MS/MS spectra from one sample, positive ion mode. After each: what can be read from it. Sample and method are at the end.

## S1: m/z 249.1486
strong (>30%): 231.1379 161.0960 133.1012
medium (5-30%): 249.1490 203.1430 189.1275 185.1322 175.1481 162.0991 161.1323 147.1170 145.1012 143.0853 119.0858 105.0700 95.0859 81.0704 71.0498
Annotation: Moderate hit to Terrecyclic Acid, C=C1C(=O)CC2C3CCC(C(=O)O)C12CC3(C)C; C15H20O3 as [M+H]+. The formula is firmer than the structure. Could also be parthenolide (C=C1C(=O)OC2C1CCC(C)=CCCC1(C)OC21). Belongs to Lipids and lipid-like molecules > Prenol lipids. Observed at 3.9 min.
Peak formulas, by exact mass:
- m/z 95.0859 C7H11+ loss of C8H10O3
- m/z 105.0700 C8H9+ loss of C7H12O3
- m/z 119.0858 C9H11+ loss of C6H10O3
- m/z 143.0853 C11H11+ loss of C4H10O3
- m/z 161.0960 C11H13O+ loss of C4H8O2
- m/z 175.1481 C13H19+ loss of C2H2O3
- m/z 185.1322 C14H17+ loss of CH2O2 + H2O
- m/z 189.1275 C13H17O+ loss of C2H4O2
- m/z 203.1430 C14H19O+ loss of CH2O2
- m/z 231.1379 C15H19O2+ loss of H2O
- m/z 249.1490 precursor

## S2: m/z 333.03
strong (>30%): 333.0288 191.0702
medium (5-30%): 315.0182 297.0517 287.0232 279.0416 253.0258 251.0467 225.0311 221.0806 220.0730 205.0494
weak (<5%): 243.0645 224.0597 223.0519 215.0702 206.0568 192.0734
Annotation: 3-(3,3-dichloro-2-hydroxypropyl)-6,8-dimethoxyisochromen-1-one, C14H14Cl2O5, [M+H]+, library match (level 2). SMILES COc1cc(OC)c2c(=O)oc(CC(O)C(Cl)Cl)cc2c1. Compound class: Isocoumarins and derivatives. Observed at 3.5 min.
Peak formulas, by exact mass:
- m/z 191.0702 C11H11O3+ loss of C3H4Cl2O2
- m/z 205.0494 C11H9O4+ loss of C3H6Cl2O
- m/z 215.0702 C13H11O3+ loss of CH4Cl2O2
- m/z 220.0730 C12H12O4+•
- m/z 221.0806 C12H13O4+ loss of C2H2Cl2O
- m/z 223.0519 C12H12ClO2+ loss of C2H3ClO3
- m/z 225.0311 C11H10ClO3+ loss of C3H5ClO2
- m/z 251.0467 C13H12ClO3+ loss of CH3ClO2
- m/z 253.0258 C12H10ClO4+ loss of C2H5ClO
- m/z 279.0416 C14H12ClO4+ loss of H3ClO
- m/z 287.0232 C13H13Cl2O3+ loss of CH2O2
- m/z 315.0182 C14H13Cl2O4+ loss of H2O
- m/z 333.0288 precursor

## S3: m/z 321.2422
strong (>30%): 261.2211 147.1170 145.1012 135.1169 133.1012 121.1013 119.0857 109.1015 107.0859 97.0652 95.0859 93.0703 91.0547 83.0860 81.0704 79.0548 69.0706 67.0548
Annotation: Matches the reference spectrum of 5-(1,2,4a,5-tetramethyl-7-oxo-3,4,8,8a-tetrahydro-2H-naphthalen-1-yl)-3-methylpentanoic acid. Formula C20H32O3, ion [M+H]+, structure CC1=CC(=O)CC2C1(C)CCC(C)C2(C)CCC(C)CC(=O)O. The spectrum does not separate it from Grindelic acid (CC1=CCC2C(C)(C)CCCC2(C)C12CCC(C)(CC(=O)O)O2). Class: Lipids and lipid-like molecules / Prenol lipids. Observed at 6.0 min.
Peak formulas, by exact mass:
- m/z 67.0548 C5H7+
- m/z 69.0706 C5H9+
- m/z 79.0548 C6H7+
- m/z 81.0704 C6H9+
- m/z 83.0860 C6H11+
- m/z 91.0547 C7H7+
- m/z 93.0703 C7H9+
- m/z 95.0859 C7H11+
- m/z 97.0652 C6H9O+
- m/z 107.0859 C8H11+
- m/z 109.1015 C8H13+
- m/z 119.0857 C9H11+

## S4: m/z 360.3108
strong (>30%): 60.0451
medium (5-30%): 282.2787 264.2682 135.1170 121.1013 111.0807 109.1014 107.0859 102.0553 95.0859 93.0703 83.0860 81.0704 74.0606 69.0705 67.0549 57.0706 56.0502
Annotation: [M+H]+ of C20H41NO4. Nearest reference: Cer 20:0;O3; the fit is partial. (ceramide). Observed at 5.4 min.
Peak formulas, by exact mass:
- m/z 56.0502 C3H6N+
- m/z 57.0706 C4H9+
- m/z 60.0451 C2H6NO+
- m/z 67.0549 C5H7+
- m/z 69.0705 C5H9+
- m/z 74.0606 C3H8NO+
- m/z 81.0704 C6H9+
- m/z 83.0860 C6H11+
- m/z 93.0703 C7H9+
- m/z 95.0859 C7H11+
- m/z 102.0553 C4H8NO2+
- m/z 107.0859 C8H11+
- m/z 109.1014 C8H13+
- m/z 264.2682 C18H34N+ loss of C2H8O4
- m/z 282.2787 C18H36NO+ loss of C2H6O3

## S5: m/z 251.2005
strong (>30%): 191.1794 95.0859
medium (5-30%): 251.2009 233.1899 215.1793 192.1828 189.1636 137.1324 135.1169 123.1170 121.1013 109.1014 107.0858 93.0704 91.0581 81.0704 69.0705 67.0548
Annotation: Putatively Sclareolide (C16H26O2, [M+H]+): CC1(C)CCCC2(C)C1CCC1(C)OC(=O)CC12. Belongs to Naphthofurans. Observed at 5.9 min.
Peak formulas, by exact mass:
- m/z 67.0548 C5H7+ loss of C11H20O2
- m/z 69.0705 C5H9+ loss of C11H18O2
- m/z 81.0704 C6H9+ loss of C10H18O2
- m/z 93.0704 C7H9+ loss of C9H18O2
- m/z 95.0859 C7H11+ loss of C9H16O2
- m/z 107.0858 C8H11+ loss of C8H16O2
- m/z 109.1014 C8H13+ loss of C8H14O2
- m/z 137.1324 C10H17+ loss of C6H10O2
- m/z 189.1636 C14H21+ loss of C2H6O2
- m/z 191.1794 C14H23+ loss of C2H4O2
- m/z 215.1793 C16H23+ loss of 2 H2O
- m/z 233.1899 C16H25O+ loss of H2O
- m/z 251.2009 precursor

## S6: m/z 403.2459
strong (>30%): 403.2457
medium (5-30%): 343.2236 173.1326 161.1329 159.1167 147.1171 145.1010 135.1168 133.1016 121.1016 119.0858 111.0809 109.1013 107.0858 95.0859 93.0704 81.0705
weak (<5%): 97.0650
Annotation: C22H36O5, [M+Na]+: 5-(4-acetyloxy-3-hydroxy-2,5,5,8a-tetramethyl-3,4,4a,6,7,8-hexahydronaphthalen-1-yl)-3-methylpentanoic acid or an isomer (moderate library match). C(CC1=C(C)C(O)C(OC(C)=O)C2C(C)(C)CCCC12C)C(C)CC(=O)O. (Lipids and lipid-like molecules / Prenol lipids). Observed at 4.9 min.
Peak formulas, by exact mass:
- m/z 81.0705 C6H9+
- m/z 93.0704 C7H9+
- m/z 95.0859 C7H11+
- m/z 97.0650 C6H9O+
- m/z 107.0858 C8H11+
- m/z 109.1013 C8H13+
- m/z 119.0858 C9H11+
- m/z 173.1326 C13H17+
- m/z 403.2457 precursor

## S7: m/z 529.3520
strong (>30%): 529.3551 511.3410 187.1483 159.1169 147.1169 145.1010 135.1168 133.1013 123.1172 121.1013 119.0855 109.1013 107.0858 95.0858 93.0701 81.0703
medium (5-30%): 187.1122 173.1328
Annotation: Level 3: C32H48O6 | [M+H]+ | Alisol C monoacetate or isomer | CC(=O)OC(CC(C)C1=C2CC(O)C3C4(C)CCC(=O)C(C)(C)C4CCC3(C)C2(C)CC1=O)C1OC1(C)C. Belongs to Lipids and lipid-like molecules / Prenol lipids. Observed at 5.4 min.
Peak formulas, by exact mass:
- m/z 81.0703 C6H9+
- m/z 93.0701 C7H9+
- m/z 95.0858 C7H11+
- m/z 107.0858 C8H11+
- m/z 109.1013 C8H13+
- m/z 119.0855 C9H11+
- m/z 173.1328 C13H17+
- m/z 187.1122 C13H15O+
- m/z 187.1483 C14H19+
- m/z 529.3551 precursor

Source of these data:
Sample origin: Euphorbiaceae
Instrument: Q-Exactive Plus
Study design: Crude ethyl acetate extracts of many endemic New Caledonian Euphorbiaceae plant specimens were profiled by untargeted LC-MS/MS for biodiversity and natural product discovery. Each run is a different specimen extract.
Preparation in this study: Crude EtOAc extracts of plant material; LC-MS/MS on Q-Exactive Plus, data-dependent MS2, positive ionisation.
Extract: ethyl acetate
Material: plant crude extract
Method: Q-Exactive Plus, ddMS2, positive mode
Setting: New Caledonia
Data set: New Caledonian Euphorbiaceae part2
MassIVE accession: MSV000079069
